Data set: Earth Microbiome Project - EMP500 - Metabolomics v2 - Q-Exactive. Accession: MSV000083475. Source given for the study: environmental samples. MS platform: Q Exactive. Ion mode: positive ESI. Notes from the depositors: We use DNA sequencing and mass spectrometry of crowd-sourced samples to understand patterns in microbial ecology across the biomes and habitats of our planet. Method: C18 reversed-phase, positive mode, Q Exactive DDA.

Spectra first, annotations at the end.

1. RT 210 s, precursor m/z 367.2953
72.081 100 C4H10N+
84.081 4
105.070 4 C8H9+
106.073 3
180.138 8 C11H18NO+
278.211 24 C17H28NO2+
296.222 61 C17H30NO3+
367.296 17 C21H39N2O3+ (precursor)
2. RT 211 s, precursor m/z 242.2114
70.065 4 C4H8N+
71.086 13 C5H11+
84.081 4 C5H10N+
88.112 8 C5H14N+
95.086 7 C7H11+
102.055 10 C4H8NO2+
112.112 10 C7H14N+
126.127 8 C8H16N+
130.122 6 C7H16NO+
144.138 3
158.117 8 C8H16NO2+
168.138 6 C10H18NO+
172.133 7 C9H18NO2+
182.190 22 C12H24N+
200.201 99 C12H26NO+
242.212 100 C14H28NO2+ (precursor)
3. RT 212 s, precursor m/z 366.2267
70.065 3
84.081 6 C5H10N+
105.070 100 C8H9+
122.096 4
132.081 4
192.102 11 C11H14NO2+
286.216 4
288.195 54 C18H26NO2+
306.206 55 C18H28NO3+
312.195 5 C20H26NO2+
330.206 13 C20H28NO3+
348.216 12 C20H30NO4+
366.228 97 C20H32NO5+ (precursor)
4. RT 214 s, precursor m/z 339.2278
69.070 2
70.065 4 C4H8N+
72.081 1
80.050 7 C5H6N+
84.081 31 C5H10N+
86.096 28 C5H12N+
94.065 2 C6H8N+
129.102 1
130.086 3 C6H12NO2+
134.096 3 C9H12N+
136.112 15 C9H14N+
148.112 10 C10H14N+
165.139 17 C10H17N2+
180.102 1
192.102 3 C11H14NO2+
192.138 7 C12H18NO+
194.154 3 C12H20NO+
210.149 14 C12H20NO2+
212.164 8 C12H22NO2+
224.220 1
258.185 7 C17H24NO+
260.201 12 C17H26NO+
275.211 7 C17H27N2O+
276.196 22 C17H26NO2+
277.227 8 C17H29N2O+
278.211 41 C17H28NO2+
285.196 1
293.222 24 C17H29N2O2+
295.238 26 C17H31N2O2+
303.207 5 C18H27N2O2+
304.191 5 C18H26NO3+
321.217 10 C18H29N2O3+
322.201 16 C18H28NO4+
339.228 100 C18H31N2O4+ (precursor)
5. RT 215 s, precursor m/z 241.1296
55.055 3
67.054 3
69.070 3
70.065 9
72.081 7
81.070 3
84.081 14
86.096 4
93.070 3
95.060 4 C5H7N2+
95.085 3
96.068 4
97.076 3 C5H9N2+
109.076 55 C6H9N2+
116.071 3
124.087 5 C6H10N3+
125.096 3
126.102 27 C6H12N3+
130.085 3
131.085 4
150.102 3 C8H12N3+
153.066 14 C7H9N2O2+
168.113 8 C8H14N3O+
170.092 44 C7H12N3O2+
171.117 4
173.132 3
179.129 3 C9H15N4+
180.113 7 C9H14N3O+
185.132 3
194.092 3 C9H12N3O2+
197.140 9 C9H17N4O+
199.148 4
212.103 5 C9H14N3O3+
224.103 10 C10H14N3O3+
224.165 3
241.129 100 C10H17N4O3+ (precursor)
6. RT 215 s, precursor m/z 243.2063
55.055 5 C4H7+
67.055 11 C5H7+
69.070 4
70.065 7 C4H8N+
72.081 85 C4H10N+
73.065 6 C4H9O+
83.085 3
84.081 19 C5H10N+
86.096 7 C5H12N+
98.060 19 C5H8NO+
109.101 24 C8H13+
114.128 6 C7H16N+
115.086 5 C5H11N2O+
127.112 10 C8H15O+
128.070 9 C6H10NO2+
130.086 8 C6H12NO2+
154.122 4 C9H16NO+
166.122 4 C10H16NO+
180.174 5 C12H22N+
182.190 4
183.194 3
208.169 11 C13H22NO+
225.194 4
226.180 100 C13H24NO2+
243.206 64 C13H27N2O2+ (precursor)
7. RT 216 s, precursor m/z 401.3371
67.055 5 C5H7+
70.065 49 C4H8N+
71.086 7 C5H11+
72.081 100 C4H10N+
84.081 6 C5H10N+
89.107 6 C4H13N2+
98.096 6 C6H12N+
109.101 6 C8H13+
114.128 18 C7H16N+
116.071 57 C5H10NO2+
142.123 5 C8H16NO+
154.123 9 C9H16NO+
172.133 22 C9H18NO2+
173.117 5 C9H17O3+
180.174 5 C12H22N+
197.202 7 C12H25N2+
212.165 10 C12H22NO2+
224.165 5
225.196 13 C13H25N2O+
226.180 34 C13H24NO2+
229.191 33 C12H25N2O2+
243.207 47 C13H27N2O2+
265.227 29
266.211 14
269.186 4
270.170 19
283.238 18 C16H31N2O2+
287.196 35 C14H27N2O4+
330.283 5
347.306 17 C22H39N2O+
348.290 14 C22H38NO2+
365.316 44 C22H41N2O2+
366.296 5
383.208 6
383.327 25 C22H43N2O3+
401.339 11 C22H45N2O4+ (precursor)
8. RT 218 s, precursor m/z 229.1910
67.054 4 C5H7+
70.065 5 C4H8N+
84.081 100 C5H10N+
86.096 8
100.112 11 C6H14N+
109.101 5
114.128 6
128.071 3
130.086 40 C6H12NO2+
166.159 6 C11H20N+
168.175 11 C11H22N+
184.170 13 C11H22NO+
212.164 15 C12H22NO2+
229.191 36 C12H25N2O2+ (precursor)
9. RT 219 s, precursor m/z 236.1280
71.049 3 C4H7O+
72.081 3 C4H10N+
84.081 5 C5H10N+
91.054 4 C7H7+ benzyl/tropylium
100.112 100 C6H14N+
105.070 4 C8H9+
117.070 21 C9H9+
120.081 62 C8H10N+ phenylalanine immonium
131.085 7 C10H11+
166.086 26 C9H12NO2+
173.132 14
236.127 5 C13H18NO3+ (precursor)
10. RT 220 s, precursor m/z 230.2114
88.112 5 C5H14N+
114.128 12 C7H16N+
170.190 100 C11H24N+
230.211 54 C13H28NO2+ (precursor)
11. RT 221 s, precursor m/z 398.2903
70.065 42 C4H8N+
72.081 3 C4H10N+
84.081 3 C5H10N+
86.096 2
96.081 10 C6H10N+
98.096 2 C6H12N+
112.076 7 C6H10NO+
114.091 3 C6H12NO+
194.154 6 C12H20NO+
196.169 12 C12H22NO+
208.170 2
212.165 2 C12H22NO2+
226.180 2 C13H24NO2+
248.164 4
268.190 7 C15H26NO3+
282.205 3 C16H28NO3+
284.185 2
344.258 1
362.268 2 C22H36NO3+
380.281 5
398.290 100 C22H40NO5+ (precursor)
12. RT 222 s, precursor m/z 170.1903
55.018 6
55.055 47 C4H7+
67.054 20 C5H7+
69.070 16 C5H9+
70.065 12 C4H8N+
71.049 6
71.086 7 C5H11+
72.081 15 C4H10N+
79.054 18
81.070 18 C6H9+
82.073 10
83.086 47 C6H11+
84.081 26 C5H10N+
86.096 13 C5H12N+
93.911 6
97.101 50 C7H13+
100.039 11
100.112 15 C6H14N+
103.991 6
105.070 14
107.086 22
109.076 16
109.101 7
110.097 11
114.128 64 C7H16N+
124.087 50
125.096 7
142.065 10
170.190 100 C11H24N+ (precursor)
13. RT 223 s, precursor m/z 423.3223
67.055 4 C5H7+
69.070 2
70.065 29 C4H8N+
72.081 3 C4H10N+
79.054 2
81.070 4 C6H9+
84.081 15 C5H10N+
86.096 3 C5H12N+
93.070 2 C7H9+
95.049 2
95.060 4 C5H7N2+
95.086 5 C7H11+
107.086 2
109.101 2
110.060 2
112.076 7 C6H10NO+
112.087 7
113.071 2
113.090 2
128.070 6 C6H10NO2+
130.086 10 C6H12NO2+
152.143 2
206.154 4 C13H20NO+
276.231 4 C18H30NO+
278.247 2 C18H32NO+
294.243 58 C18H32NO2+
296.258 15 C18H34NO2+
346.274 4 C22H36NO2+
388.286 3
405.315 9
406.295 32 C24H40NO4+
423.319 100 C24H43N2O4+ (precursor)
14. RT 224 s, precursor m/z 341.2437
67.055 5 C5H7+
70.065 9 C4H8N+
72.081 7 C4H10N+
79.054 3
81.070 5 C6H9+
84.081 57 C5H10N+
86.096 19 C5H12N+
93.070 4
95.085 4 C7H11+
109.101 3
110.071 4
129.102 15 C6H13N2O+
130.086 16 C6H12NO2+
147.113 5 C6H15N2O2+
187.144 4 C9H19N2O2+
194.154 14 C12H20NO+
212.164 15 C12H22NO2+
214.180 8 C12H24NO2+
280.227 5 C17H30NO2+
296.221 9 C17H30NO3+
297.254 5 C17H33N2O2+
305.222 13 C18H29N2O2+
323.233 100 C18H31N2O3+
324.218 4
341.244 83 C18H33N2O4+ (precursor)
15. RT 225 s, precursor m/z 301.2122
70.065 10 C4H8N+
72.081 4 C4H10N+
84.081 100 C5H10N+
86.097 5 C5H12N+
109.101 3 C8H13+
130.086 44 C6H12NO2+
154.122 6 C9H16NO+
168.138 4 C10H18NO+
172.133 7 C9H18NO2+
186.149 7
238.180 11 C14H24NO2+
240.196 12
256.191 10 C14H26NO3+
283.177 5
284.186 15 C15H26NO4+
301.214 67 C15H29N2O4+ (precursor)
16. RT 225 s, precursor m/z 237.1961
70.065 15 C4H8N+
72.081 22 C4H10N+
122.060 14 C7H8NO+
166.122 4 C10H16NO+
168.138 5 C10H18NO+
178.122 33 C11H16NO+
219.185 6 C14H23N2+
220.170 100 C14H22NO+
237.196 60 C14H25N2O+ (precursor)
17. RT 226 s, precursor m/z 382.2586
70.065 5 C4H8N+
72.081 21 C4H10N+
73.084 4
84.044 1
84.081 6 C5H10N+
86.096 3 C5H12N+
93.070 1
95.085 2
110.071 1
120.081 1
121.065 3 C8H9O+
129.102 1
136.075 1
140.143 3 C9H18N+
196.169 2 C12H22NO+
262.217 2 C17H28NO+
272.200 2
290.211 40 C18H28NO2+
308.222 22 C18H30NO3+
364.247 12 C21H34NO4+
365.289 4
382.258 100 C21H36NO5+ (precursor)
18. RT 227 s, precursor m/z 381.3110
70.065 11 C4H8N+
72.081 100 C4H10N+
84.081 5 C5H10N+
154.159 8 C10H20N+
290.211 19
292.227 7 C18H30NO2+
293.211 6 C18H29O3+
308.222 4
310.238 6 C18H32NO3+
346.275 3
364.285 17 C22H38NO3+
381.314 21 C22H41N2O3+ (precursor)

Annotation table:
1 (367.2953): The ion is C21H39N2O3+.
2 (242.2114): The ion is C14H28NO2+.
3 (366.2267): Ion formula probably C20H32NO5+.
4 (339.2278): Likely formula C18H30N2O4 ([M+H]+, ion C18H31N2O4+). Class: Carboxylic acids and derivatives.
5 (241.1296): Formula C10H16N4O3, ion [M+H]+. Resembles Anserine (Cn1cncc1CC(NC(=O)CCN)C(=O)O) but not peak for peak; possibly an isomer. Compound class: Peptidomimetics.
6 (243.2063): Ion formula probably C13H27N2O2+.
7 (401.3371): Likely formula C22H44N2O4 ([M+H]+, ion C22H45N2O4+).
8 (229.1910): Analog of N-Methyllysine (CNCCCCC(N)C(=O)O); mass difference +68.0626, +C5H8. So [M+H]+ of C12H24N2O2. The link is tentative. Possibly an in-source product of 7.
9 (236.1280): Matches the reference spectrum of Phe-C4:0. Formula C13H17NO3, ion [M+H]+, structure CCCC(=O)NC(Cc1ccccc1)C(=O)O.
10 (230.2114): Likely formula C13H27NO2 ([M+H]+, ion C13H28NO2+). Class: Carboxylic acids and derivatives.
11 (398.2903): Ion formula probably C22H40NO5+.
12 (170.1903): Likely formula C11H23N ([M+H]+, ion C11H24N+). Class: Organonitrogen compounds.
13 (423.3223): Ion formula probably C24H43N2O4+.
14 (341.2437): The ion is C18H33N2O4+.
15 (301.2122): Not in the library, but it fragments like Lys-C8:0 (CCCCCCCC(=O)NC(CCCCN)C(=O)O) offset by +27.9949 = +CO. Ion C15H29N2O4+, neutral C15H28N2O4. Treat the relationship as a lead only.
16 (237.1961): Likely formula C14H24N2O ([M+H]+, ion C14H25N2O+).
17 (382.2586): Likely formula C21H35NO5 ([M+H]+, ion C21H36NO5+).
Ranked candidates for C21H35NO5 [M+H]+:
- 14% O=C(CCCCCCCCCCCNc1ccc(O)cc1)OCC(O)CO (in silico)
- 9% 2,3-dihydroxypropyl 4-(11-hydroxyundecylamino)benzoate, O=C(OCC(O)CO)c1ccc(NCCCCCCCCCCCO)cc1
- 77% other
18 (381.3110): The ion is C22H41N2O3+.
